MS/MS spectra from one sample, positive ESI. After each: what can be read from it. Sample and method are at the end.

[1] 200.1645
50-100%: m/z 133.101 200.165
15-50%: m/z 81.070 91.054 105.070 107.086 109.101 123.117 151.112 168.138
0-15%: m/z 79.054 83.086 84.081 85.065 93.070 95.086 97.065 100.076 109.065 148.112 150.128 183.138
Composition C11H22NO2+; not identified further. Retention 409 s.
Peak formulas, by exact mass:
  m/z 200.165 C11H22NO2+ precursor
  m/z 183.138 C11H19O2+
  m/z 168.138 C10H18NO+
  m/z 151.112 C10H15O+
  m/z 150.128 C10H16N+
  m/z 148.112 C10H14N+
  m/z 133.101 C10H13+
  m/z 123.117 C9H15+
  m/z 109.101 C8H13+
  m/z 109.065 C7H9O+
  m/z 107.086 C8H11+
  m/z 105.070 C8H9+
  m/z 100.076 C5H10NO+
  m/z 97.065 C6H9O+
  m/z 95.086 C7H11+
  m/z 93.070 C7H9+
  m/z 91.054 C7H7+
  m/z 85.065 C5H9O+
  m/z 84.081 C5H10N+
  m/z 83.086 C6H11+
  m/z 81.070 C6H9+
  m/z 79.054 C6H7+

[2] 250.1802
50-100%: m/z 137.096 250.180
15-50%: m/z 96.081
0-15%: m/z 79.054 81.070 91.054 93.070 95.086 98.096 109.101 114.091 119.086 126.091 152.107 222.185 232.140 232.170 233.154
Composition C15H24NO2+; not identified further. Retention 401 s.
Peak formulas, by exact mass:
  m/z 250.180 C15H24NO2+ precursor
  m/z 232.170 C15H22NO+
  m/z 152.107 C9H14NO+
  m/z 137.096 C9H13O+
  m/z 126.091 C7H12NO+
  m/z 119.086 C9H11+
  m/z 114.091 C6H12NO+
  m/z 109.101 C8H13+
  m/z 98.096 C6H12N+
  m/z 96.081 C6H10N+
  m/z 93.070 C7H9+
  m/z 91.054 C7H7+
  m/z 79.054 C6H7+

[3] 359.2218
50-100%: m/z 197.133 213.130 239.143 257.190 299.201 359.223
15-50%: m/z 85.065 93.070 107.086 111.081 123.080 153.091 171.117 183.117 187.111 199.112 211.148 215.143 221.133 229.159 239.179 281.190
Composition C22H31O4+; not identified further. Retention 401 s.
Peak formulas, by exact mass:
  m/z 359.223 C22H31O4+ precursor
  m/z 299.201 C20H27O2+
  m/z 281.190 C20H25O+
  m/z 257.190 C18H25O+
  m/z 239.179 C18H23+
  m/z 239.143 C17H19O+
  m/z 229.159 C16H21O+
  m/z 215.143 C15H19O+
  m/z 211.148 C16H19+
  m/z 199.112 C14H15O+
  m/z 197.133 C15H17+
  m/z 187.111 C13H15O+
  m/z 183.117 C14H15+
  m/z 171.117 C13H15+
  m/z 153.091 C9H13O2+
  m/z 123.080 C8H11O+
  m/z 111.081 C7H11O+
  m/z 107.086 C8H11+
  m/z 93.070 C7H9+
  m/z 85.065 C5H9O+

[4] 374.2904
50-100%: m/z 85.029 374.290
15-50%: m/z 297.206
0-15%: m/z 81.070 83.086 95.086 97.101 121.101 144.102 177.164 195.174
[M+H]+ of CAR 13:0;O, C20H39NO5 (rule-based lipid annotation). Retention 399 s.
Peak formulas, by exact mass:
  m/z 374.290 C20H40NO5+ precursor
  m/z 297.206 C17H29O4+
  m/z 195.174 C13H23O+
  m/z 177.164 C13H21+
  m/z 97.101 C7H13+
  m/z 85.029 C4H5O2+

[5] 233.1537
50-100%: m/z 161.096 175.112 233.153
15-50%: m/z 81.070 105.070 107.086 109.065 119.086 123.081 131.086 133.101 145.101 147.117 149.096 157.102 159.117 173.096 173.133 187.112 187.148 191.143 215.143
Composition C15H21O2+; not identified further. Retention 389 s.
Peak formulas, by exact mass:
  m/z 233.153 C15H21O2+ precursor
  m/z 215.143 C15H19O+
  m/z 191.143 C13H19O+
  m/z 187.148 C14H19+
  m/z 187.112 C13H15O+
  m/z 175.112 C12H15O+
  m/z 173.133 C13H17+
  m/z 173.096 C12H13O+
  m/z 161.096 C11H13O+
  m/z 159.117 C12H15+
  m/z 157.102 C12H13+
  m/z 149.096 C10H13O+
  m/z 147.117 C11H15+
  m/z 145.101 C11H13+
  m/z 133.101 C10H13+
  m/z 131.086 C10H11+
  m/z 123.081 C8H11O+
  m/z 119.086 C9H11+
  m/z 109.065 C7H9O+
  m/z 107.086 C8H11+
  m/z 105.070 C8H9+
  m/z 81.070 C6H9+

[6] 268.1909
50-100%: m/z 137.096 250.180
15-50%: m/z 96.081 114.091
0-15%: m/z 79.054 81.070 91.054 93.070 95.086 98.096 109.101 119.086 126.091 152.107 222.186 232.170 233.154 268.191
Composition C15H26NO3+; not identified further. Retention 391 s.
Peak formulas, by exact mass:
  m/z 268.191 C15H26NO3+ precursor
  m/z 250.180 C15H24NO2+
  m/z 137.096 C9H13O+
  m/z 126.091 C7H12NO+
  m/z 119.086 C9H11+
  m/z 114.091 C6H12NO+
  m/z 109.101 C8H13+
  m/z 98.096 C6H12N+
  m/z 96.081 C6H10N+
Possible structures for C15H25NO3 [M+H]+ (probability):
  2-[1-[(2-oxoazepan-1-yl)methyl]cyclohexyl]acetic acid, O=C(O)CC1(CN2CCCCCC2=O)CCCCC1 (15%)
  none of these (85%)

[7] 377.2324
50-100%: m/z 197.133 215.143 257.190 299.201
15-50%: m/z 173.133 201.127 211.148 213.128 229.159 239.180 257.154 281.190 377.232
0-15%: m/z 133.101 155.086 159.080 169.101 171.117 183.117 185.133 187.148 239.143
Composition C22H33O5+; not identified further. Retention 400 s.
Peak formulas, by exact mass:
  m/z 377.232 C22H33O5+ precursor
  m/z 299.201 C20H27O2+
  m/z 281.190 C20H25O+
  m/z 257.190 C18H25O+
  m/z 257.154 C17H21O2+
  m/z 239.180 C18H23+
  m/z 229.159 C16H21O+
  m/z 215.143 C15H19O+
  m/z 213.128 C15H17O+
  m/z 211.148 C16H19+
  m/z 201.127 C14H17O+
  m/z 197.133 C15H17+
  m/z 187.148 C14H19+
  m/z 185.133 C14H17+
  m/z 183.117 C14H15+
  m/z 173.133 C13H17+
  m/z 171.117 C13H15+
  m/z 169.101 C13H13+
  m/z 159.080 C11H11O+
  m/z 155.086 C12H11+
  m/z 133.101 C10H13+

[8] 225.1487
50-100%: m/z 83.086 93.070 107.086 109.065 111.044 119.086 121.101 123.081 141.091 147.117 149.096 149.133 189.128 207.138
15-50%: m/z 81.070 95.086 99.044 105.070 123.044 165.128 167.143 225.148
C13H21O3+; most likely C13H20O3 as [M+H]+. No structure assigned. Retention 390 s.
Peak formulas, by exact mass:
  m/z 225.148 C13H21O3+ precursor
  m/z 207.138 C13H19O2+
  m/z 189.128 C13H17O+
  m/z 167.143 C11H19O+
  m/z 165.128 C11H17O+
  m/z 149.133 C11H17+
  m/z 149.096 C10H13O+
  m/z 147.117 C11H15+
  m/z 141.091 C8H13O2+
  m/z 123.081 C8H11O+
  m/z 123.044 C7H7O2+
  m/z 121.101 C9H13+
  m/z 119.086 C9H11+
  m/z 111.044 C6H7O2+
  m/z 109.065 C7H9O+
  m/z 107.086 C8H11+
  m/z 105.070 C8H9+
  m/z 99.044 C5H7O2+
  m/z 95.086 C7H11+
  m/z 93.070 C7H9+
  m/z 83.086 C6H11+
  m/z 81.070 C6H9+

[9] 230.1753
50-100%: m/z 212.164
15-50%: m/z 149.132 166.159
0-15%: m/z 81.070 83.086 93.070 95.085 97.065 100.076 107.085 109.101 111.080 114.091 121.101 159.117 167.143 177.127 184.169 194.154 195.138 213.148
C12H24NO3+; most likely C12H23NO3 as [M+H]+. No structure assigned. Class: Fatty Acyls. Retention 400 s.
Peak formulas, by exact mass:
  m/z 212.164 C12H22NO2+
  m/z 194.154 C12H20NO+
  m/z 184.169 C11H22NO+
  m/z 167.143 C11H19O+
  m/z 166.159 C11H20N+
  m/z 159.117 C12H15+
  m/z 149.132 C11H17+
  m/z 121.101 C9H13+
  m/z 107.085 C8H11+
  m/z 93.070 C7H9+
  m/z 83.086 C6H11+
  m/z 81.070 C6H9+
Possible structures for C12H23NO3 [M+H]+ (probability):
  12-amino-12-oxododecanoic acid, NC(=O)CCCCCCCCCCC(=O)O (in silico) (21%)
  none of these (79%)

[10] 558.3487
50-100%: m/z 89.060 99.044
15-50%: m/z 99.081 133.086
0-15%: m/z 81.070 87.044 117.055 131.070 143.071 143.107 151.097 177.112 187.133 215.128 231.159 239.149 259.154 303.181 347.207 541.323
C25H52NO12+; most likely C25H48O12 as [M+NH4]+. No structure assigned. Retention 402 s.
Peak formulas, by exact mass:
  m/z 541.323 C25H49O12+
  m/z 303.181 C15H27O6+
  m/z 239.149 C10H23O6+
  m/z 215.128 C11H19O4+
  m/z 177.112 C8H17O4+
  m/z 143.107 C8H15O2+
  m/z 133.086 C6H13O3+
  m/z 99.081 C6H11O+
  m/z 99.044 C5H7O2+
  m/z 89.060 C4H9O2+
  m/z 87.044 C4H7O2+
  m/z 81.070 C6H9+

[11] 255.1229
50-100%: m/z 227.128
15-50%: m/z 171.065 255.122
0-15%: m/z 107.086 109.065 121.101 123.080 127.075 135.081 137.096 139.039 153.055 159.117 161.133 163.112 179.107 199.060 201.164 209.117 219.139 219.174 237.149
C13H19O5+; most likely C13H18O5 as [M+H]+. No structure assigned. Retention 397 s.
Peak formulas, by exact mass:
  m/z 255.122 C13H19O5+ precursor
  m/z 227.128 C12H19O4+
  m/z 209.117 C12H17O3+
  m/z 199.060 C9H11O5+
  m/z 179.107 C11H15O2+
  m/z 171.065 C8H11O4+
  m/z 163.112 C11H15O+
  m/z 159.117 C12H15+
  m/z 153.055 C8H9O3+
  m/z 139.039 C7H7O3+
  m/z 137.096 C9H13O+
  m/z 127.075 C7H11O2+

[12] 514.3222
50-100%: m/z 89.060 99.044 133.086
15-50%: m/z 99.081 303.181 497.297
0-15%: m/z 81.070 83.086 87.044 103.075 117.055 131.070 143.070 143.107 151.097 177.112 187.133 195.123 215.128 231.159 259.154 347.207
C23H48NO11+; most likely C23H44O11 as [M+NH4]+. No structure assigned. Retention 393 s.
Peak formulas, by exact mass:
  m/z 497.297 C23H45O11+
  m/z 259.154 C13H23O5+
  m/z 231.159 C12H23O4+
  m/z 215.128 C11H19O4+
  m/z 177.112 C8H17O4+
  m/z 151.097 C6H15O4+
  m/z 143.107 C8H15O2+
  m/z 133.086 C6H13O3+
  m/z 117.055 C5H9O3+
  m/z 99.081 C6H11O+
  m/z 99.044 C5H7O2+
  m/z 89.060 C4H9O2+
  m/z 87.044 C4H7O2+
  m/z 81.070 C6H9+

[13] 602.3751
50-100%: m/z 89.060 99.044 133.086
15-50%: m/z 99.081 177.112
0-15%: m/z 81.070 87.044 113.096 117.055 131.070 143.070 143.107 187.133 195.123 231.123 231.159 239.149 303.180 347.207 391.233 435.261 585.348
C27H56NO13+; most likely C27H52O13 as [M+NH4]+. No structure assigned. Retention 407 s.
Peak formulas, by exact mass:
  m/z 585.348 C27H53O13+
  m/z 303.180 C15H27O6+
  m/z 239.149 C10H23O6+
  m/z 177.112 C8H17O4+
  m/z 143.107 C8H15O2+
  m/z 133.086 C6H13O3+
  m/z 131.070 C6H11O3+
  m/z 99.081 C6H11O+
  m/z 99.044 C5H7O2+
  m/z 89.060 C4H9O2+
  m/z 87.044 C4H7O2+
  m/z 81.070 C6H9+

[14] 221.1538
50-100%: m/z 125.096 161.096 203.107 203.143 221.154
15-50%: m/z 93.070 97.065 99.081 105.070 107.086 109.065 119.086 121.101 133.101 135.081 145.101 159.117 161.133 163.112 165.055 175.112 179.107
Composition C14H21O2+; not identified further. Retention 404 s.
Peak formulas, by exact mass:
  m/z 221.154 C14H21O2+ precursor
  m/z 203.143 C14H19O+
  m/z 179.107 C11H15O2+
  m/z 175.112 C12H15O+
  m/z 163.112 C11H15O+
  m/z 161.133 C12H17+
  m/z 161.096 C11H13O+
  m/z 159.117 C12H15+
  m/z 145.101 C11H13+
  m/z 135.081 C9H11O+
  m/z 133.101 C10H13+
  m/z 125.096 C8H13O+
  m/z 121.101 C9H13+
  m/z 119.086 C9H11+
  m/z 109.065 C7H9O+
  m/z 107.086 C8H11+
  m/z 105.070 C8H9+
  m/z 99.081 C6H11O+
  m/z 97.065 C6H9O+
  m/z 93.070 C7H9+

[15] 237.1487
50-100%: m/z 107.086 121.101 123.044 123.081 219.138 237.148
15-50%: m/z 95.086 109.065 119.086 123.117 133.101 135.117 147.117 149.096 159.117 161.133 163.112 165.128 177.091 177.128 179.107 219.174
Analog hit: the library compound | CC1=C(CCC(C)CC(=O)O)C2(C)CCCC(C)(C)C2C(=O)C1 | [M+H]+ | delta -84.0939 | -C6H12. Likely C14H20O3, observed as [M+H]+. The scaffold is a hypothesis. Retention 406 s.
Peak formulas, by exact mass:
  m/z 237.148 C14H21O3+ precursor
  m/z 219.138 C14H19O2+
  m/z 179.107 C11H15O2+
  m/z 177.128 C12H17O+
  m/z 165.128 C11H17O+
  m/z 163.112 C11H15O+
  m/z 161.133 C12H17+
  m/z 159.117 C12H15+
  m/z 149.096 C10H13O+
  m/z 147.117 C11H15+
  m/z 135.117 C10H15+
  m/z 133.101 C10H13+
  m/z 123.117 C9H15+
  m/z 123.081 C8H11O+
  m/z 121.101 C9H13+
  m/z 119.086 C9H11+
  m/z 109.065 C7H9O+
  m/z 107.086 C8H11+
  m/z 95.086 C7H11+

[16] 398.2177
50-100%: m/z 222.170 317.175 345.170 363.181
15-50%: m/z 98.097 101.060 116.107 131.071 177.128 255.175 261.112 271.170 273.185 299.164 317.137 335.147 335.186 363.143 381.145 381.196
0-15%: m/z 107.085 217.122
Composition C20H32NO7+; not identified further. Retention 398 s.
Peak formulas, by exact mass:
  m/z 363.181 C20H27O6+
  m/z 345.170 C20H25O5+
  m/z 335.186 C19H27O5+
  m/z 317.175 C19H25O4+
  m/z 299.164 C19H23O3+
  m/z 273.185 C18H25O2+
  m/z 271.170 C18H23O2+
  m/z 255.175 C18H23O+
  m/z 222.170 C10H24NO4+
  m/z 217.122 C14H17O2+
  m/z 177.128 C12H17O+
  m/z 131.071 C6H11O3+
  m/z 107.085 C8H11+
  m/z 101.060 C5H9O2+

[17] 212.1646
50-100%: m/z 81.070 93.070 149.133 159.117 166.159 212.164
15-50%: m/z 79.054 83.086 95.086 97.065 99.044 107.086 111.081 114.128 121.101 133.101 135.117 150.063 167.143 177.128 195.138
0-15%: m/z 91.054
Composition C12H22NO2+; not identified further. Retention 405 s.
Peak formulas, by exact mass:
  m/z 212.164 C12H22NO2+ precursor
  m/z 195.138 C12H19O2+
  m/z 177.128 C12H17O+
  m/z 167.143 C11H19O+
  m/z 166.159 C11H20N+
  m/z 159.117 C12H15+
  m/z 149.133 C11H17+
  m/z 135.117 C10H15+
  m/z 133.101 C10H13+
  m/z 121.101 C9H13+
  m/z 114.128 C7H16N+
  m/z 111.081 C7H11O+
  m/z 107.086 C8H11+
  m/z 99.044 C5H7O2+
  m/z 97.065 C6H9O+
  m/z 95.086 C7H11+
  m/z 93.070 C7H9+
  m/z 91.054 C7H7+
  m/z 83.086 C6H11+
  m/z 81.070 C6H9+
  m/z 79.054 C6H7+

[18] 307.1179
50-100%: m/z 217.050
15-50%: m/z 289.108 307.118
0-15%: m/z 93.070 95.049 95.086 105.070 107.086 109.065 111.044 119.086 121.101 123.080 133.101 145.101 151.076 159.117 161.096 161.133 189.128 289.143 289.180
Composition C16H19O6+; not identified further. Retention 407 s.
Peak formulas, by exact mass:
  m/z 307.118 C16H19O6+ precursor
  m/z 289.108 C16H17O5+
  m/z 217.050 C12H9O4+

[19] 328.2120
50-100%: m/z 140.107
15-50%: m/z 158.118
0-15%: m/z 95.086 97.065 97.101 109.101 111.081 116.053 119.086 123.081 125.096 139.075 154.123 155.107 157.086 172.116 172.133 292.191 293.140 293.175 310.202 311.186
Composition C17H30NO5+; not identified further. Retention 404 s.
Peak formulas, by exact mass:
  m/z 311.186 C17H27O5+
  m/z 292.191 C17H26NO3+
  m/z 172.133 C9H18NO2+
  m/z 158.118 C8H16NO2+
  m/z 157.086 C8H13O3+
  m/z 154.123 C9H16NO+
  m/z 140.107 C8H14NO+
  m/z 139.075 C8H11O2+
  m/z 123.081 C8H11O+
  m/z 109.101 C8H13+
  m/z 97.101 C7H13+
  m/z 95.086 C7H11+

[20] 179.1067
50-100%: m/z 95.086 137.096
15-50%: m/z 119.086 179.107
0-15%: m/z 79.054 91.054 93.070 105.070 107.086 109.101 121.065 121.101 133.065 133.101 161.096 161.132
Composition C11H15O2+; not identified further. Retention 389 s.
Peak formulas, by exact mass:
  m/z 179.107 C11H15O2+ precursor
  m/z 161.096 C11H13O+
  m/z 137.096 C9H13O+
  m/z 133.101 C10H13+
  m/z 121.101 C9H13+
  m/z 121.065 C8H9O+
  m/z 119.086 C9H11+
  m/z 105.070 C8H9+
  m/z 95.086 C7H11+
  m/z 93.070 C7H9+

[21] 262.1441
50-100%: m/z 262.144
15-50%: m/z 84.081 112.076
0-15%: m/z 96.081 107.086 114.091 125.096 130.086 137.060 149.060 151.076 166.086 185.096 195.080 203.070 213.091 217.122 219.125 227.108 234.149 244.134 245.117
Composition C15H20NO3+; not identified further. Retention 408 s.
Peak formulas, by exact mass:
  m/z 262.144 C15H20NO3+ precursor
  m/z 245.117 C15H17O3+
  m/z 244.134 C15H18NO2+
  m/z 234.149 C14H20NO2+
  m/z 227.108 C15H15O2+
  m/z 217.122 C14H17O2+
  m/z 213.091 C14H13O2+
  m/z 203.070 C12H11O3+
  m/z 185.096 C13H13O+
  m/z 151.076 C9H11O2+
  m/z 149.060 C9H9O2+
  m/z 137.060 C8H9O2+
  m/z 130.086 C6H12NO2+
  m/z 125.096 C8H13O+
  m/z 114.091 C6H12NO+
  m/z 112.076 C6H10NO+
  m/z 96.081 C6H10N+
  m/z 84.081 C5H10N+

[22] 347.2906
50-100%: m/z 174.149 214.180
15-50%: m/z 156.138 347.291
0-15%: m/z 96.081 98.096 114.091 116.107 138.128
Composition C18H39N2O4+; not identified further. Retention 402 s.
Peak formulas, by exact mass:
  m/z 347.291 C18H39N2O4+ precursor
  m/z 214.180 C12H24NO2+
  m/z 174.149 C9H20NO2+
  m/z 156.138 C9H18NO+
  m/z 116.107 C6H14NO+
  m/z 114.091 C6H12NO+
  m/z 98.096 C6H12N+

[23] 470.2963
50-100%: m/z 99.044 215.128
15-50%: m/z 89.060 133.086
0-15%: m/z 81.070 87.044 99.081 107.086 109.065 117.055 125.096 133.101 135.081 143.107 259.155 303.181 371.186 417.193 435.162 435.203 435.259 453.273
C21H44NO10+; most likely C21H40O10 as [M+NH4]+. No structure assigned. Retention 394 s.
Peak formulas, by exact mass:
  m/z 435.259 C21H39O9+
  m/z 215.128 C11H19O4+
  m/z 143.107 C8H15O2+
  m/z 135.081 C9H11O+
  m/z 133.101 C10H13+
  m/z 133.086 C6H13O3+
  m/z 125.096 C8H13O+
  m/z 117.055 C5H9O3+
  m/z 109.065 C7H9O+
  m/z 107.086 C8H11+
  m/z 99.081 C6H11O+
  m/z 99.044 C5H7O2+
  m/z 89.060 C4H9O2+
  m/z 87.044 C4H7O2+
  m/z 81.070 C6H9+

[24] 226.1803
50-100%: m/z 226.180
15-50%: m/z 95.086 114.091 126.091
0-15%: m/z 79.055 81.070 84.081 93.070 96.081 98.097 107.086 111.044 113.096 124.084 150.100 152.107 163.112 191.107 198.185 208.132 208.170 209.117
Composition C13H24NO2+; not identified further. Retention 390 s.
Peak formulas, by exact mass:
  m/z 226.180 C13H24NO2+ precursor
  m/z 208.170 C13H22NO+
  m/z 152.107 C9H14NO+
  m/z 126.091 C7H12NO+
  m/z 114.091 C6H12NO+
  m/z 113.096 C7H13O+
  m/z 98.097 C6H12N+
  m/z 96.081 C6H10N+
  m/z 95.086 C7H11+

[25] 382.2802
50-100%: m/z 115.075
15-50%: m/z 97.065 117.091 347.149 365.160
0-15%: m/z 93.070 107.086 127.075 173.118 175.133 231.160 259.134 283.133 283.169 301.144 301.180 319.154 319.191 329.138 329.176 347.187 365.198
C18H40NO7+; most likely C18H36O7 as [M+NH4]+. No structure assigned. Retention 393 s.
Peak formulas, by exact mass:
  m/z 175.133 C9H19O3+
  m/z 173.118 C9H17O3+
  m/z 127.075 C7H11O2+
  m/z 117.091 C6H13O2+
  m/z 115.075 C6H11O2+
  m/z 107.086 C8H11+
  m/z 97.065 C6H9O+

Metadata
Source given for the study: environmental samples
Acquired on: Q Exactive
Study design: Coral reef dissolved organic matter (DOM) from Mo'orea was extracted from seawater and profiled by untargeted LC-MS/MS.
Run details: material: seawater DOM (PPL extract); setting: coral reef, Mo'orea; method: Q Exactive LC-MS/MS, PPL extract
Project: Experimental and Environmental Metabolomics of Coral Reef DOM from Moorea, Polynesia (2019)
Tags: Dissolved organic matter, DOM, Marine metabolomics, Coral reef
